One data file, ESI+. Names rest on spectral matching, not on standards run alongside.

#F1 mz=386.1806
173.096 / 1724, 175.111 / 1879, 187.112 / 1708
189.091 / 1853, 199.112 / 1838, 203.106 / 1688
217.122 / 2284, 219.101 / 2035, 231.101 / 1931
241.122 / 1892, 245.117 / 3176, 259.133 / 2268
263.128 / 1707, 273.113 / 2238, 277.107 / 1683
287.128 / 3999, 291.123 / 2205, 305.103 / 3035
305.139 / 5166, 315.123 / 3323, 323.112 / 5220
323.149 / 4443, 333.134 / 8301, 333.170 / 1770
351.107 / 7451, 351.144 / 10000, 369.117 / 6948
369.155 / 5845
C18H28NO8+; most likely C18H24O8 as [M+NH4]+. No structure assigned. (p = 0.95). RT 3.8 min.
Peak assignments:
- 175.111 C12H15O+
- 189.091 C12H13O2+
- 199.112 C14H15O+
- 217.122 C14H17O2+
- 241.122 C16H17O2+
- 245.117 C15H17O3+
- 259.133 C16H19O3+
- 263.128 C15H19O4+
- 273.113 C16H17O4+
- 277.107 C15H17O5+
- 287.128 C17H19O4+ (CH9NO4 lost)
- 291.123 C16H19O5+ (C2H9NO3 lost)
- 305.103 C16H17O6+ (C2H11NO2 lost)
- 305.139 C17H21O5+ (CH7NO3 lost)
- 315.123 C18H19O5+ (H9NO3 lost)
- 323.112 C16H19O7+ (C2H9NO lost)
- 323.149 C17H23O6+ (CH5NO2 lost)
- 333.134 C18H21O6+ (2 H2O + NH3 lost)
- 351.144 C18H23O7+ (H2O + NH3 lost)
- 369.155 C18H25O8+ (NH3 lost)

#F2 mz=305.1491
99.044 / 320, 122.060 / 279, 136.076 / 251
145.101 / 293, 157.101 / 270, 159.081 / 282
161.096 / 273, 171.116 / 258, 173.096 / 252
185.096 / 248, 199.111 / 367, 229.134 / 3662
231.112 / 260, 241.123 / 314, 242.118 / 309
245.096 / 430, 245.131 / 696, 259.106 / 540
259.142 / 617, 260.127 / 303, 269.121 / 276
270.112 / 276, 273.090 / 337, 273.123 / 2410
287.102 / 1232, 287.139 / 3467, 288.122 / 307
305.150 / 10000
Ion formula C16H21N2O4+; adduct and structure open. (p = 0.99). RT 3.8 min.
Peak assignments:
- 99.044 C5H7O2+
- 122.060 C7H8NO+
- 136.076 C8H10NO+
- 159.081 C11H11O+
- 171.116 C13H15+
- 185.096 C13H13O+
- 229.134 C14H17N2O+ (C2H4O3 lost)
- 242.118 C15H16NO2+ (CH5NO2 lost)
- 287.139 C16H19N2O3+ (H2O lost)
- 305.150 C16H21N2O4+ precursor

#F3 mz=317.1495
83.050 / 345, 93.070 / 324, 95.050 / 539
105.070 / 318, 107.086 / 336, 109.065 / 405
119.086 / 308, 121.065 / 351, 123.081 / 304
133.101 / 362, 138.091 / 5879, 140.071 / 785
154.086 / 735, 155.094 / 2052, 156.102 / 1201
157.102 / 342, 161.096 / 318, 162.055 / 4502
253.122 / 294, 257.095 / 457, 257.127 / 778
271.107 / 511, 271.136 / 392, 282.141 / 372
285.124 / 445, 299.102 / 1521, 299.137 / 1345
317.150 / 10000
Ion formula C17H21N2O4+; adduct and structure open. (p = 1.00). RT 3.8 min.
Peak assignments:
- 83.050 C5H7O+
- 93.070 C7H9+
- 95.050 C6H7O+
- 105.070 C8H9+
- 107.086 C8H11+
- 109.065 C7H9O+
- 119.086 C9H11+
- 121.065 C8H9O+
- 138.091 C8H12NO+
- 140.071 C7H10NO2+
- 154.086 C8H12NO2+
- 156.102 C8H14NO2+
- 162.055 C9H8NO2+
- 285.124 C16H17N2O3+ (CH4O lost)
- 317.150 C17H21N2O4+ precursor

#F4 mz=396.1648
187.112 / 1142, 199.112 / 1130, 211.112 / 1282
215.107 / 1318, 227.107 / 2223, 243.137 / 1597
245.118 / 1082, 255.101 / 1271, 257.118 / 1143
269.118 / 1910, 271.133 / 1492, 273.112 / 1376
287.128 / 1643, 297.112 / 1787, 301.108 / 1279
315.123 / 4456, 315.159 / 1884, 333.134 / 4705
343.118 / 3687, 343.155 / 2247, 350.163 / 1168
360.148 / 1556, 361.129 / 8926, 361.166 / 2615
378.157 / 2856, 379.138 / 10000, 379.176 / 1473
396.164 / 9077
Ion formula C19H26NO8+; adduct and structure open. (p = 0.99). RT 3.9 min.
Peak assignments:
- 199.112 C14H15O+
- 211.112 C15H15O+
- 215.107 C14H15O2+
- 227.107 C15H15O2+
- 245.118 C15H17O3+
- 255.101 C16H15O3+
- 257.118 C16H17O3+
- 269.118 C17H17O3+
- 271.133 C17H19O3+
- 273.112 C16H17O4+
- 287.128 C17H19O4+
- 297.112 C18H17O4+ (CH9NO4 lost)
- 301.108 C17H17O5+ (C2H9NO3 lost)
- 315.123 C18H19O5+ (CH7NO3 lost)
- 333.134 C18H21O6+ (CH5NO2 lost)
- 343.118 C19H19O6+ (2 H2O + NH3 lost)
- 361.129 C19H21O7+ (H2O + NH3 lost)
- 378.157 C19H24NO7+ (H2O lost)
- 379.138 C19H23O8+ (NH3 lost)
- 396.164 C19H26NO8+ precursor

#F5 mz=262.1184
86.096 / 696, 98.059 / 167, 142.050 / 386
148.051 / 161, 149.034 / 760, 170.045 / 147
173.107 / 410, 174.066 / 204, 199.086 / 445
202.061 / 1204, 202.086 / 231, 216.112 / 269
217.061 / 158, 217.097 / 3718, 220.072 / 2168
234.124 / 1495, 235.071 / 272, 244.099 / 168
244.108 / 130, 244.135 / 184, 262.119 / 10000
Neutral formula C13H15N3O3 ([M+H]+); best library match Imazapyr, SMILES CC(C)C1(C)N=C(c2ncccc2C(=O)O)NC1=O. RT 3.9 min.
Peak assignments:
- 86.096 C5H12N+
- 148.051 C7H6N3O+
- 149.034 C7H5N2O2+
- 174.066 C9H8N3O+ (C4H8O2 lost)
- 199.086 C12H11N2O+ (CH5NO2 lost)
- 202.061 C10H8N3O2+ (C3H8O lost)
- 217.097 C12H13N2O2+ (CH3NO lost)
- 220.072 C10H10N3O3+ (C3H6 lost)
- 234.124 C12H16N3O2+ (CO lost)
- 244.108 C13H14N3O2+ (H2O lost)
- 262.119 C13H16N3O3+ precursor

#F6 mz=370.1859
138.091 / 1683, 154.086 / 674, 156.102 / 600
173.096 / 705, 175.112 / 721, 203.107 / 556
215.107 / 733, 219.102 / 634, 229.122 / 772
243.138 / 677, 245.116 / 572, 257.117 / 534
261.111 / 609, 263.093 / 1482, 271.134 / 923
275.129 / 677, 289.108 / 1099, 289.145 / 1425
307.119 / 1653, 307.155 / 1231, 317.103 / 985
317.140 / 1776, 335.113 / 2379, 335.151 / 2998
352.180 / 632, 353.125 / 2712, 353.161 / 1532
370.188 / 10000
Ion formula C18H28NO7+; adduct and structure open. (p = 0.99). RT 3.9 min.
Peak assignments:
- 154.086 C8H12NO2+
- 156.102 C8H14NO2+
- 175.112 C12H15O+
- 203.107 C13H15O2+
- 219.102 C13H15O3+
- 229.122 C15H17O2+
- 243.138 C16H19O2+
- 257.117 C16H17O3+
- 271.134 C17H19O3+ (CH9NO4 lost)
- 275.129 C16H19O4+ (C2H9NO3 lost)
- 289.108 C16H17O5+ (C2H11NO2 lost)
- 289.145 C17H21O4+ (CH7NO3 lost)
- 307.119 C16H19O6+ (C2H9NO lost)
- 307.155 C17H23O5+ (CH5NO2 lost)
- 317.140 C18H21O5+ (2 H2O + NH3 lost)
- 335.151 C18H23O6+ (H2O + NH3 lost)
- 353.161 C18H25O7+ (NH3 lost)
- 370.188 C18H28NO7+ precursor

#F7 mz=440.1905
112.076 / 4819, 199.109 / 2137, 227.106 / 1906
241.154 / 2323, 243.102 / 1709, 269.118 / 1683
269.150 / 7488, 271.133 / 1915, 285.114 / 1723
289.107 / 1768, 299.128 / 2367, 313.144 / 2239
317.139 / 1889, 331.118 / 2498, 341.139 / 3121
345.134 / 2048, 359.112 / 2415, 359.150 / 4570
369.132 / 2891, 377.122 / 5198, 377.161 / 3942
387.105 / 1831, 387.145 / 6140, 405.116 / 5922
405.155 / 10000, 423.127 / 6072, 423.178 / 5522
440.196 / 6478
Ion formula C21H30NO9+; adduct and structure open. (p = 0.99). RT 4.0 min.
Peak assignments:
- 243.102 C15H15O3+
- 271.133 C17H19O3+
- 289.107 C16H17O5+
- 299.128 C18H19O4+
- 313.144 C19H21O4+
- 317.139 C18H21O5+
- 331.118 C18H19O6+
- 341.139 C20H21O5+ (CH9NO4 lost)
- 345.134 C19H21O6+ (C2H9NO3 lost)
- 359.150 C20H23O6+ (CH7NO3 lost)
- 377.161 C20H25O7+ (CH5NO2 lost)
- 387.145 C21H23O7+ (2 H2O + NH3 lost)
- 405.155 C21H25O8+ (H2O + NH3 lost)
- 440.196 C21H30NO9+ precursor

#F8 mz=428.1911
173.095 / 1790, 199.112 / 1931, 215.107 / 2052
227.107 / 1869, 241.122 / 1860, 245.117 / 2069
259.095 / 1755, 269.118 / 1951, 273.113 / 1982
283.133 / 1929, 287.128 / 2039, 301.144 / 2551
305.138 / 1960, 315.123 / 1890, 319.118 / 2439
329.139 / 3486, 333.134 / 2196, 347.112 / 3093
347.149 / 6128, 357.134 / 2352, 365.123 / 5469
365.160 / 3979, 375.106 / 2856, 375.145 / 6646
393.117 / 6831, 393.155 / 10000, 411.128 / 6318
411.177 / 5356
C20H30NO9+; most likely C20H26O9 as [M+NH4]+. No structure assigned. (p = 0.94). RT 4.0 min.
Peak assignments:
- 199.112 C14H15O+
- 215.107 C14H15O2+
- 227.107 C15H15O2+
- 245.117 C15H17O3+
- 269.118 C17H17O3+
- 283.133 C18H19O3+
- 287.128 C17H19O4+
- 301.144 C18H21O4+
- 305.138 C17H21O5+
- 315.123 C18H19O5+
- 319.118 C17H19O6+
- 329.139 C19H21O5+ (CH9NO4 lost)
- 333.134 C18H21O6+ (C2H9NO3 lost)
- 347.112 C18H19O7+ (C2H11NO2 lost)
- 347.149 C19H23O6+ (CH7NO3 lost)
- 357.134 C20H21O6+ (H9NO3 lost)
- 365.123 C18H21O8+ (C2H9NO lost)
- 365.160 C19H25O7+ (CH5NO2 lost)
- 375.145 C20H23O7+ (2 H2O + NH3 lost)
- 393.155 C20H25O8+ (H2O + NH3 lost)

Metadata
Source given for the study: environmental samples
Acquired on: Q Exactive
Preparation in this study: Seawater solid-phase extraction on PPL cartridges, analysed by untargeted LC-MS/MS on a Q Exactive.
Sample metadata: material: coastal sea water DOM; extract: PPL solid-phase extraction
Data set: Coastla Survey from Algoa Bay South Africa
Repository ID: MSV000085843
